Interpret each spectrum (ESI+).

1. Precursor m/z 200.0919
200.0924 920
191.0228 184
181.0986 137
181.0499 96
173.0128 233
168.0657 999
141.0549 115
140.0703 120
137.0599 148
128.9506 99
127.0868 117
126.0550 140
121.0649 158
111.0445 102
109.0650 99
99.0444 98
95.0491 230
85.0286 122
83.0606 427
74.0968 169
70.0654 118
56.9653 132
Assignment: The ion is C9H14NO4+. Estimated probability 0.99. Elutes at 24 s.
Annotated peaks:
- 200.0924: precursor
- 168.0657: C8H10NO3+ (loss of CH4O)
- 141.0549: C7H9O3+ (loss of C2H5NO)
- 140.0703: C7H10NO2+ (loss of C2H4O2)
- 137.0599: C8H9O2+ (loss of CH5NO2)
- 126.0550: C6H8NO2+ (loss of C3H6O2)
- 121.0649: C8H9O+ (loss of CH5NO3)
- 111.0445: C6H7O2+ (loss of C3H7NO2)
- 109.0650: C7H9O+ (loss of C2H5NO3)
- 99.0444: C5H7O2+
- 95.0491: C6H7O+
- 85.0286: C4H5O2+
- 70.0654: C4H8N+

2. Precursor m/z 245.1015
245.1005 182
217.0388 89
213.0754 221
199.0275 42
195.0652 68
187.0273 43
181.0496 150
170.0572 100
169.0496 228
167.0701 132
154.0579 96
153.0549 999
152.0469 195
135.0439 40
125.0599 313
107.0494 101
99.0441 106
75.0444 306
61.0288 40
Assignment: Ion C11H17O6+, likely [M+H]+ of C11H16O6; structure open. Estimated probability 0.96. Elutes at 25 s.
Annotated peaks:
- 245.1005: precursor
- 213.0754: C10H13O5+ (loss of CH4O)
- 195.0652: C10H11O4+ (loss of CH6O2)
- 181.0496: C9H9O4+ (loss of C2H8O2)
- 169.0496: C8H9O4+ (loss of C3H8O2)
- 167.0701: C9H11O3+ (loss of C2H6O3)
- 153.0549: C8H9O3+ (loss of C3H8O3)
- 152.0469: C8H8O3+•
- 135.0439: C8H7O2+
- 125.0599: C7H9O2+
- 107.0494: C7H7O+
- 99.0441: C5H7O2+
- 75.0444: C3H7O2+
- 61.0288: C2H5O2+

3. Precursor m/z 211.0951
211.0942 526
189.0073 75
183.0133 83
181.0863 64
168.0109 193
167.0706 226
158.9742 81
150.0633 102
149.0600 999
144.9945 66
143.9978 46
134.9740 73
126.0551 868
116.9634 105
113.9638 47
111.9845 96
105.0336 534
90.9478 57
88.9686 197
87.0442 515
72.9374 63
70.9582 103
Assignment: Unknown. Elutes at 26 s.

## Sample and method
Source: Homo sapiens
Instrument: Q Exactive
Material: arm skin swab
Method: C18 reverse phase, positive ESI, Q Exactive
Extract: ethanol-water (9:1)
Time: day 14
Tags: SEED, untargeted metabolomics, fecal
Accession: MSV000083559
